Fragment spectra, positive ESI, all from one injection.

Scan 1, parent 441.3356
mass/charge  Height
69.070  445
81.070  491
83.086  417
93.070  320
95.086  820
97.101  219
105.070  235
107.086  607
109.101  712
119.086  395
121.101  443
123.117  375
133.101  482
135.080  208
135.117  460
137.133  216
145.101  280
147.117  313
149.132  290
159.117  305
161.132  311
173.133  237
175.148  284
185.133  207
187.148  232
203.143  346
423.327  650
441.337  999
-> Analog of Oleanolic acid (CC1(C)CCC2(C(=O)O)CCC3(C)C(=CCC4C5(C)CCC(O)C(C)(C)C5CCC43C)C2C1); mass difference -16.0313, -CH4. Ion C29H45O3+, neutral C29H44O3. The link is tentative. It comes off at 6.6 min.
Assigned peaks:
- 69.070 C5H9+
- 81.070 C6H9+
- 83.086 C6H11+
- 93.070 C7H9+
- 95.086 C7H11+
- 105.070 C8H9+
- 107.086 C8H11+
- 109.101 C8H13+
- 119.086 C9H11+
- 135.080 C9H11O+
- 149.132 C11H17+
- 175.148 C13H19+
- 185.133 C14H17+
- 187.148 C14H19+
- 441.337 C29H45O3+ (precursor)

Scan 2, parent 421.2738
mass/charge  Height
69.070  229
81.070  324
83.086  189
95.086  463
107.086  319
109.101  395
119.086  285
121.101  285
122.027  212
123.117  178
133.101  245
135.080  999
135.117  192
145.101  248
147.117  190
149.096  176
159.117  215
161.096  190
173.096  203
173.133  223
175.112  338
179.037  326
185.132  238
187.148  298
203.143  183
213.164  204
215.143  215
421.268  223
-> Composition C28H37O3+; not identified further. It comes off at 6.4 min.
Assigned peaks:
- 69.070 C5H9+
- 81.070 C6H9+
- 83.086 C6H11+
- 95.086 C7H11+
- 107.086 C8H11+
- 109.101 C8H13+
- 119.086 C9H11+
- 135.080 C9H11O+
- 149.096 C10H13O+
- 161.096 C11H13O+
- 173.096 C12H13O+
- 175.112 C12H15O+
- 185.132 C14H17+
- 187.148 C14H19+
- 203.143 C14H19O+
- 213.164 C16H21+
- 215.143 C15H19O+

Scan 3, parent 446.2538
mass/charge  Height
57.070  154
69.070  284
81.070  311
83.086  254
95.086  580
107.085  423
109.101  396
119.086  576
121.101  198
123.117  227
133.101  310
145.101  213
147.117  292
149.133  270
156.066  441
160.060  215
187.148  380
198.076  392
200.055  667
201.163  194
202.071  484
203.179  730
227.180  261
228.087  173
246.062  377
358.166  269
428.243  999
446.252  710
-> C25H35NO6, [M+H]+: CC=C(C)C1C=CC2CC(C)CC(C)C2C1C(O)=C1C(=O)NC(CC(C)(O)C(=O)O)C1=O or an isomer (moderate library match). It comes off at 6.7 min.
Assigned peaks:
- 95.086 C7H11+
- 107.085 C8H11+
- 109.101 C8H13+
- 119.086 C9H11+
- 149.133 C11H17+
- 156.066 C7H10NO3+
- 160.060 C6H10NO4+
- 187.148 C14H19+
- 198.076 C9H12NO4+
- 200.055 C8H10NO5+
- 201.163 C15H21+
- 202.071 C8H12NO5+
- 203.179 C15H23+
- 227.180 C17H23+
- 228.087 C10H14NO5+
- 358.166 C20H24NO5+
- 428.243 C25H34NO5+
- 446.252 C25H36NO6+ (precursor)

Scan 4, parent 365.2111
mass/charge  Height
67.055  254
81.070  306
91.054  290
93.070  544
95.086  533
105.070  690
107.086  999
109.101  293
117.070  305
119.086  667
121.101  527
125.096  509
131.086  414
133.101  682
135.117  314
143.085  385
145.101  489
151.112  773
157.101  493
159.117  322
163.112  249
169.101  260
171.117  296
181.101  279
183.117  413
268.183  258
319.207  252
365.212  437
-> Composition C24H29O3+; not identified further. It comes off at 6.7 min.
Assigned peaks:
- 67.055 C5H7+
- 81.070 C6H9+
- 91.054 C7H7+
- 93.070 C7H9+
- 95.086 C7H11+
- 105.070 C8H9+
- 107.086 C8H11+
- 109.101 C8H13+
- 117.070 C9H9+
- 119.086 C9H11+
- 125.096 C8H13O+
- 131.086 C10H11+
- 143.085 C11H11+
- 151.112 C10H15O+
- 157.101 C12H13+
- 163.112 C11H15O+
- 169.101 C13H13+
- 171.117 C13H15+
- 181.101 C14H13+
- 183.117 C14H15+
- 268.183 C19H24O+•
- 319.207 C23H27O+
- 365.212 C24H29O3+ (precursor)

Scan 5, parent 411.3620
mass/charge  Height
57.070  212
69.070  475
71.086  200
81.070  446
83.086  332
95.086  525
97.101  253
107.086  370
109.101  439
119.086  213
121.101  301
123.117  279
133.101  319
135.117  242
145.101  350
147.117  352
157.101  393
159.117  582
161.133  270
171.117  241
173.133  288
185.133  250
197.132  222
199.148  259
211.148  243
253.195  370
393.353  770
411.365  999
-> Level 3: related to the [M+H-H2O]+ ion of 7alpha-Hydroxycholesterol, CC(C)CCCC(C)C1CCC2C3C(O)C=C4CC(O)CCC4(C)C3CCC12C, with +C2H2 (+26.0157 Da). Ion formula C29H47O+. Probably C2H2 more (two carbons and a double bond); the site is not known. The scaffold is a hypothesis. It comes off at 6.8 min.
Assigned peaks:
- 57.070 C4H9+
- 69.070 C5H9+
- 71.086 C5H11+
- 81.070 C6H9+
- 83.086 C6H11+
- 95.086 C7H11+
- 97.101 C7H13+
- 107.086 C8H11+
- 109.101 C8H13+
- 119.086 C9H11+
- 157.101 C12H13+
- 171.117 C13H15+
- 185.133 C14H17+
- 197.132 C15H17+
- 199.148 C15H19+
- 211.148 C16H19+
- 253.195 C19H25+
- 393.353 C29H45+
- 411.365 C29H47O+ (precursor)

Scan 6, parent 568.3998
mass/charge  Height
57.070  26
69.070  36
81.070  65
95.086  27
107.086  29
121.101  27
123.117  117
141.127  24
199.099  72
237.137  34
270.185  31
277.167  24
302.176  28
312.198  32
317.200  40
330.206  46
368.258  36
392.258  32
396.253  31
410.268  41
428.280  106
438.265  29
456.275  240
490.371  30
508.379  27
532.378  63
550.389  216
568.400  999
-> Ion formula probably C35H54NO5+. It comes off at 6.9 min.
Assigned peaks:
- 57.070 C4H9+
- 69.070 C5H9+
- 81.070 C6H9+
- 95.086 C7H11+
- 107.086 C8H11+
- 141.127 C9H17O+
- 199.099 C13H13NO+•
- 237.137 C13H19NO3+•
- 270.185 C18H24NO+
- 302.176 C18H24NO3+
- 317.200 C19H27NO3+•
- 330.206 C20H28NO3+
- 368.258 C24H34NO2+
- 392.258 C26H34NO2+
- 396.253 C25H34NO3+
- 410.268 C26H36NO3+
- 428.280 C26H38NO4+
- 438.265 C27H36NO4+
- 456.275 C27H38NO5+
- 508.379 C33H50NO3+
- 532.378 C35H50NO3+
- 550.389 C35H52NO4+
- 568.400 C35H54NO5+ (precursor)

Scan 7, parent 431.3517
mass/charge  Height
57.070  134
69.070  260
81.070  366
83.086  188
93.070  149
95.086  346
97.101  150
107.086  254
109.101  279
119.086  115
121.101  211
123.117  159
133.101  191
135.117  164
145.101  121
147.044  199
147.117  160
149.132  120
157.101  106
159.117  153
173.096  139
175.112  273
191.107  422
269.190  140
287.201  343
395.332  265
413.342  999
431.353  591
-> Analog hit: cholestan-6-oxo-3,5-diol (LMST01010126) | CC(C)CCCC(C)C1CCC2C3CC(=O)C4(O)CC(O)CCC4(C)C3CCC12C | [M+H-H2O]+ | delta +30.0106 | +CH2O. Ion formula C28H47O3+. The scaffold is a hypothesis. It comes off at 6.6 min.
Assigned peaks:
- 57.070 C4H9+
- 69.070 C5H9+
- 81.070 C6H9+
- 83.086 C6H11+
- 93.070 C7H9+
- 95.086 C7H11+
- 97.101 C7H13+
- 107.086 C8H11+
- 109.101 C8H13+
- 119.086 C9H11+
- 149.132 C11H17+
- 157.101 C12H13+
- 173.096 C12H13O+
- 175.112 C12H15O+
- 287.201 C19H27O2+
- 395.332 C28H43O+
- 413.342 C28H45O2+
- 431.353 C28H47O3+ (precursor)

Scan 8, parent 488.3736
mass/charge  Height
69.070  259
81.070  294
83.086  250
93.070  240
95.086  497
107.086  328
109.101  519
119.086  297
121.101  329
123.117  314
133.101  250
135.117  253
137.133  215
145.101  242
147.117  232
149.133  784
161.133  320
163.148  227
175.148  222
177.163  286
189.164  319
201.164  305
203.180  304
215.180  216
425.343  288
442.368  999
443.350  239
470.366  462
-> Composition C30H50NO4+; not identified further. It comes off at 6.7 min.
Assigned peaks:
- 69.070 C5H9+
- 81.070 C6H9+
- 83.086 C6H11+
- 93.070 C7H9+
- 95.086 C7H11+
- 107.086 C8H11+
- 109.101 C8H13+
- 119.086 C9H11+
- 137.133 C10H17+
- 149.133 C11H17+
- 163.148 C12H19+
- 175.148 C13H19+
- 177.163 C13H21+
- 189.164 C14H21+
- 201.164 C15H21+
- 203.180 C15H23+
- 215.180 C16H23+
- 425.343 C29H45O2+
- 442.368 C29H48NO2+

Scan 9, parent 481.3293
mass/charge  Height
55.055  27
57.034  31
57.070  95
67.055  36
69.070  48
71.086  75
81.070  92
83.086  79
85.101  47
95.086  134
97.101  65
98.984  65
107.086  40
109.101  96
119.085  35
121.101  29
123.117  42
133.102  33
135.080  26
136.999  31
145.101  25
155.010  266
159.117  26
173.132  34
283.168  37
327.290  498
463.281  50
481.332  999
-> Composition C29H46NaO4+; not identified further. This ion alone may not settle the call. It comes off at 6.5 min.
Assigned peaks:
- 55.055 C4H7+
- 57.034 C3H5O+
- 57.070 C4H9+
- 67.055 C5H7+
- 69.070 C5H9+
- 71.086 C5H11+
- 81.070 C6H9+
- 83.086 C6H11+
- 85.101 C6H13+
- 95.086 C7H11+
- 97.101 C7H13+
- 107.086 C8H11+
- 109.101 C8H13+
- 119.085 C9H11+
- 135.080 C9H11O+
- 327.290 C20H39O3+
- 481.332 C29H46NaO4+ (precursor)

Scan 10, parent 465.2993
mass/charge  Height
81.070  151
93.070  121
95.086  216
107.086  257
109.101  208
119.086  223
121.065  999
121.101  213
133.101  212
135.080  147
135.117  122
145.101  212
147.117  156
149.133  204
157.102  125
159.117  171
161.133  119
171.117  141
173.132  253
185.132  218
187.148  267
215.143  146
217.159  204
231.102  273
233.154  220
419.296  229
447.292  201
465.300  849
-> Level 4: C30H41O4+. It comes off at 6.5 min.
Assigned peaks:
- 81.070 C6H9+
- 93.070 C7H9+
- 95.086 C7H11+
- 107.086 C8H11+
- 109.101 C8H13+
- 119.086 C9H11+
- 121.065 C8H9O+
- 135.080 C9H11O+
- 149.133 C11H17+
- 157.102 C12H13+
- 171.117 C13H15+
- 185.132 C14H17+
- 187.148 C14H19+
- 215.143 C15H19O+
- 217.159 C15H21O+
- 231.102 C14H15O3+
- 233.154 C15H21O2+
- 419.296 C29H39O2+
- 465.300 C30H41O4+ (precursor)

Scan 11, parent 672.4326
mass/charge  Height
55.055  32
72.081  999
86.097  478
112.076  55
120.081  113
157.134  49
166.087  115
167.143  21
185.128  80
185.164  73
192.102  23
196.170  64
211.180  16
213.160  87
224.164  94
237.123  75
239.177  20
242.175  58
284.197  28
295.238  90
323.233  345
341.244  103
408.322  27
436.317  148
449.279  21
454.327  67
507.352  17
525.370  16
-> Likely formula C36H57N5O7 ([M+H]+, ion C36H58N5O7+). It comes off at 6.7 min.
Assigned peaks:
- 72.081 C4H10N+
- 86.097 C5H12N+
- 112.076 C6H10NO+
- 120.081 C8H10N+
- 157.134 C8H17N2O+
- 166.087 C9H12NO2+
- 185.128 C9H17N2O2+
- 185.164 C10H21N2O+
- 196.170 C12H22NO+
- 213.160 C11H21N2O2+
- 224.164 C13H22NO2+
- 237.123 C12H17N2O3+
- 242.175 C13H24NO3+
- 295.238 C17H31N2O2+
- 323.233 C18H31N2O3+
- 341.244 C18H33N2O4+
- 436.317 C24H42N3O4+
- 454.327 C24H44N3O5+

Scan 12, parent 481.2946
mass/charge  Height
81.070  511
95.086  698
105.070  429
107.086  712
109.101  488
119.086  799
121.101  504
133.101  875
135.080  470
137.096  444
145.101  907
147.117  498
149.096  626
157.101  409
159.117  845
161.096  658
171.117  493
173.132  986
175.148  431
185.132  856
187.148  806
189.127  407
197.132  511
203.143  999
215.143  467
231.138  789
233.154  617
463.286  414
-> Composition C30H41O5+; not identified further. It comes off at 6.7 min.
Assigned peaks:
- 81.070 C6H9+
- 95.086 C7H11+
- 105.070 C8H9+
- 107.086 C8H11+
- 109.101 C8H13+
- 119.086 C9H11+
- 135.080 C9H11O+
- 137.096 C9H13O+
- 149.096 C10H13O+
- 157.101 C12H13+
- 161.096 C11H13O+
- 171.117 C13H15+
- 175.148 C13H19+
- 185.132 C14H17+
- 187.148 C14H19+
- 189.127 C13H17O+
- 197.132 C15H17+
- 203.143 C14H19O+
- 215.143 C15H19O+
- 231.138 C15H19O2+
- 233.154 C15H21O2+
- 463.286 C30H39O4+

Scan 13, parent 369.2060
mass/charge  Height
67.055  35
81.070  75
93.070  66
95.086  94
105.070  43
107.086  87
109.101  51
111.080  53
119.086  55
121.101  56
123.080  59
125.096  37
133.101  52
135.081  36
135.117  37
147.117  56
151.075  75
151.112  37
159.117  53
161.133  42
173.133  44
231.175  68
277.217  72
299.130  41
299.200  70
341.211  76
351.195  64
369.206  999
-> Composition C23H29O4+; not identified further. It comes off at 6.3 min.
Assigned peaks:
- 67.055 C5H7+
- 81.070 C6H9+
- 93.070 C7H9+
- 95.086 C7H11+
- 105.070 C8H9+
- 107.086 C8H11+
- 109.101 C8H13+
- 111.080 C7H11O+
- 119.086 C9H11+
- 123.080 C8H11O+
- 125.096 C8H13O+
- 135.081 C9H11O+
- 151.075 C9H11O2+
- 151.112 C10H15O+
- 231.175 C16H23O+
- 299.200 C20H27O2+
- 341.211 C22H29O3+
- 351.195 C23H27O3+
- 369.206 C23H29O4+ (precursor)

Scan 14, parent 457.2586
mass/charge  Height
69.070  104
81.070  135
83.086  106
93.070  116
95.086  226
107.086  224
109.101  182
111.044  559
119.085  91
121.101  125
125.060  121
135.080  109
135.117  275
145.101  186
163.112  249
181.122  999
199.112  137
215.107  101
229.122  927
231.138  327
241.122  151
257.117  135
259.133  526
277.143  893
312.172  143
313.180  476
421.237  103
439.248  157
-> Composition C27H37O6+; not identified further. It comes off at 6.7 min.
Assigned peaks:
- 69.070 C5H9+
- 81.070 C6H9+
- 83.086 C6H11+
- 93.070 C7H9+
- 95.086 C7H11+
- 107.086 C8H11+
- 109.101 C8H13+
- 111.044 C6H7O2+
- 119.085 C9H11+
- 125.060 C7H9O2+
- 135.080 C9H11O+
- 163.112 C11H15O+
- 181.122 C11H17O2+
- 199.112 C14H15O+
- 215.107 C14H15O2+
- 229.122 C15H17O2+
- 231.138 C15H19O2+
- 241.122 C16H17O2+
- 257.117 C16H17O3+
- 259.133 C16H19O3+
- 277.143 C16H21O4+
- 312.172 C20H24O3+•
- 313.180 C20H25O3+
- 421.237 C27H33O4+
- 439.248 C27H35O5+

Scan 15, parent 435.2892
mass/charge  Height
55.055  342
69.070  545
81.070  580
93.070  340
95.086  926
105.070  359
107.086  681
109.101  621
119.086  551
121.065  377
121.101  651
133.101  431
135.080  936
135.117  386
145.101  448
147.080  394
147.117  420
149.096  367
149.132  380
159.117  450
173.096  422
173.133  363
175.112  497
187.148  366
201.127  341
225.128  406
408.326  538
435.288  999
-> Composition C29H39O3+; not identified further. It comes off at 6.6 min.
Assigned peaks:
- 55.055 C4H7+
- 69.070 C5H9+
- 81.070 C6H9+
- 93.070 C7H9+
- 95.086 C7H11+
- 105.070 C8H9+
- 107.086 C8H11+
- 109.101 C8H13+
- 119.086 C9H11+
- 121.065 C8H9O+
- 135.080 C9H11O+
- 147.080 C10H11O+
- 149.096 C10H13O+
- 149.132 C11H17+
- 173.096 C12H13O+
- 175.112 C12H15O+
- 187.148 C14H19+
- 201.127 C14H17O+
- 225.128 C16H17O+
- 435.288 C29H39O3+ (precursor)

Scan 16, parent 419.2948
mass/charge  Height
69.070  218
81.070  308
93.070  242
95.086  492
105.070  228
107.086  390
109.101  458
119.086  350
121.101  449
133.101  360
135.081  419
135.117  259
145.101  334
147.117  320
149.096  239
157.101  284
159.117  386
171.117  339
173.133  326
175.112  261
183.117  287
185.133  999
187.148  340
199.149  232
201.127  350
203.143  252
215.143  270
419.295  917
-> The ion is best explained as C29H39O2+. It comes off at 6.7 min.
Assigned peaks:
- 69.070 C5H9+
- 81.070 C6H9+
- 93.070 C7H9+
- 95.086 C7H11+
- 105.070 C8H9+
- 107.086 C8H11+
- 109.101 C8H13+
- 119.086 C9H11+
- 135.081 C9H11O+
- 149.096 C10H13O+
- 157.101 C12H13+
- 171.117 C13H15+
- 175.112 C12H15O+
- 183.117 C14H15+
- 185.133 C14H17+
- 187.148 C14H19+
- 199.149 C15H19+
- 201.127 C14H17O+
- 203.143 C14H19O+
- 215.143 C15H19O+
- 419.295 C29H39O2+ (precursor)

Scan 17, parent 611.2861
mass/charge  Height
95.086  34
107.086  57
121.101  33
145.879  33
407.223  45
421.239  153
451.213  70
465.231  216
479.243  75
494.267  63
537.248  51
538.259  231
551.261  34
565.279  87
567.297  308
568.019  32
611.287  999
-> Likely formula C35H38N4O6 ([M+H]+, ion C35H39N4O6+). It comes off at 6.6 min.
Candidates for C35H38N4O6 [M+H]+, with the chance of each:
- CCC1=C(C)C2=NC1=CC1=NC(=C(CC(=O)OC)C3=NC(=CC4=NC(=C2)C(CC)=C4C)C(C)C3CCC(=O)O)C(C(=O)O)=C1C (in silico) (0.06)
- CCC1c2cc3[nH]c4c(c3C)C(=O)C(C(=O)O)c4c3nc(cc4[nH]c(cc(n2)C1C)c(C(C)=O)c4C)C(C)C3CCC(=O)OC (0.06)
- none of these (0.88)
Assigned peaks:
- 95.086 C7H11+
- 107.086 C8H11+
- 421.239 C28H29N4+
- 465.231 C31H31NO3+•
- 537.248 C32H33N4O4+
- 538.259 C34H36NO5+
- 567.297 C34H39N4O4+
- 611.287 C35H39N4O6+ (precursor)

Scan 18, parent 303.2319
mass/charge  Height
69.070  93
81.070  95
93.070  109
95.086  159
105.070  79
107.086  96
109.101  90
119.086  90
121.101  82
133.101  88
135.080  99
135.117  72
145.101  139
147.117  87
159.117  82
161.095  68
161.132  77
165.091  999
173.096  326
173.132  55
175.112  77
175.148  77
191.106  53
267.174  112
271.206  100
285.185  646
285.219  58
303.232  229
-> Composition C20H31O2+; not identified further. It comes off at 7.0 min.
Assigned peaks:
- 69.070 C5H9+
- 81.070 C6H9+
- 93.070 C7H9+
- 95.086 C7H11+
- 105.070 C8H9+
- 107.086 C8H11+
- 109.101 C8H13+
- 119.086 C9H11+
- 135.080 C9H11O+
- 161.095 C11H13O+
- 165.091 C10H13O2+
- 173.096 C12H13O+
- 175.112 C12H15O+
- 175.148 C13H19+
- 191.106 C12H15O2+
- 271.206 C19H27O+
- 303.232 C20H31O2+ (precursor)

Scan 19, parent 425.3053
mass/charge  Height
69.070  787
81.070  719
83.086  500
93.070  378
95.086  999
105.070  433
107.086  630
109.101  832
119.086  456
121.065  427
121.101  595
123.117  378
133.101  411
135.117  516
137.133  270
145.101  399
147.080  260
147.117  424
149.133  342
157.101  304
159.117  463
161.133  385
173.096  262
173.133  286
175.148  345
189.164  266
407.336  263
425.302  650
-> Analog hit: enoxolone | CC1(C(=O)O)CCC2(C)CCC3(C)C(=CC(=O)C4C5(C)CCC(O)C(C)(C)C5CCC43C)C2C1 | [M+H-H2O]+ | delta -28.0313 | -C2H4. Ion formula C28H41O3+. The formula is firmer than the structure. It comes off at 7.1 min.
Assigned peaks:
- 69.070 C5H9+
- 81.070 C6H9+
- 83.086 C6H11+
- 93.070 C7H9+
- 95.086 C7H11+
- 105.070 C8H9+
- 107.086 C8H11+
- 109.101 C8H13+
- 119.086 C9H11+
- 121.065 C8H9O+
- 147.080 C10H11O+
- 149.133 C11H17+
- 157.101 C12H13+
- 175.148 C13H19+
- 189.164 C14H21+
- 425.302 C28H41O3+ (precursor)

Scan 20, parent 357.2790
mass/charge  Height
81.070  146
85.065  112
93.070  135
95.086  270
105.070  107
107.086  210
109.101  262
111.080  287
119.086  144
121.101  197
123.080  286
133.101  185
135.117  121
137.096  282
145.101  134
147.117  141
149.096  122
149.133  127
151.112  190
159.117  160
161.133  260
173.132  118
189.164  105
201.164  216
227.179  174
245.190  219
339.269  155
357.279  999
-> Composition C24H37O2+; not identified further. Likely class: Steroids and steroid derivatives. It comes off at 7.0 min.
Assigned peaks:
- 81.070 C6H9+
- 85.065 C5H9O+
- 93.070 C7H9+
- 95.086 C7H11+
- 105.070 C8H9+
- 107.086 C8H11+
- 109.101 C8H13+
- 111.080 C7H11O+
- 119.086 C9H11+
- 123.080 C8H11O+
- 137.096 C9H13O+
- 149.096 C10H13O+
- 149.133 C11H17+
- 151.112 C10H15O+
- 189.164 C14H21+
- 201.164 C15H21+
- 227.179 C17H23+
- 245.190 C17H25O+
- 339.269 C24H35O+
- 357.279 C24H37O2+ (precursor)

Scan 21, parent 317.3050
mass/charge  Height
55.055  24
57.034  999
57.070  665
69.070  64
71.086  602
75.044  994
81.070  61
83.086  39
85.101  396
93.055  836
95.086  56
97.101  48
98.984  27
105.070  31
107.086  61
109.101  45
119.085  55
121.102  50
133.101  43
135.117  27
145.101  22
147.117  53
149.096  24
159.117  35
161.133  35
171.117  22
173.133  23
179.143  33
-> Level 3: C19H40O3 | [M+H]+ | MG O-16:0 or isomer. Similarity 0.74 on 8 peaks. It comes off at 6.9 min.
Assigned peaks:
- 57.034 C3H5O+
- 57.070 C4H9+
- 69.070 C5H9+
- 71.086 C5H11+
- 75.044 C3H7O2+
- 85.101 C6H13+
- 93.055 C3H9O3+
- 97.101 C7H13+

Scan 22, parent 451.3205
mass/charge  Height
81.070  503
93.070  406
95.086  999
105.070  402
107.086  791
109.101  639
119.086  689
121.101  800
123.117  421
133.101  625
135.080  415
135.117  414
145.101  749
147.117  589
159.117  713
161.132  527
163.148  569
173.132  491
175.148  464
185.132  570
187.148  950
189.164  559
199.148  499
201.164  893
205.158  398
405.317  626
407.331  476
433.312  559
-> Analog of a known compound (CC(=CCCC(C)C1CCC2(C)C3=CCC4C(C)(C)C(=O)CCC4(C)C3CCC12C)C(=O)O); mass difference -4.0313, -H4. Ion C30H43O3+, neutral C30H42O3. Suggests four fewer hydrogens (two more double bonds or rings). The scaffold is a hypothesis. It comes off at 6.9 min.
Assigned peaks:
- 81.070 C6H9+
- 93.070 C7H9+
- 95.086 C7H11+
- 105.070 C8H9+
- 107.086 C8H11+
- 109.101 C8H13+
- 119.086 C9H11+
- 163.148 C12H19+
- 175.148 C13H19+
- 185.132 C14H17+
- 187.148 C14H19+
- 189.164 C14H21+
- 199.148 C15H19+
- 201.164 C15H21+
- 205.158 C14H21O+

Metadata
Source given for the study: environmental samples
Mass spectrometer: Q Exactive
Preparation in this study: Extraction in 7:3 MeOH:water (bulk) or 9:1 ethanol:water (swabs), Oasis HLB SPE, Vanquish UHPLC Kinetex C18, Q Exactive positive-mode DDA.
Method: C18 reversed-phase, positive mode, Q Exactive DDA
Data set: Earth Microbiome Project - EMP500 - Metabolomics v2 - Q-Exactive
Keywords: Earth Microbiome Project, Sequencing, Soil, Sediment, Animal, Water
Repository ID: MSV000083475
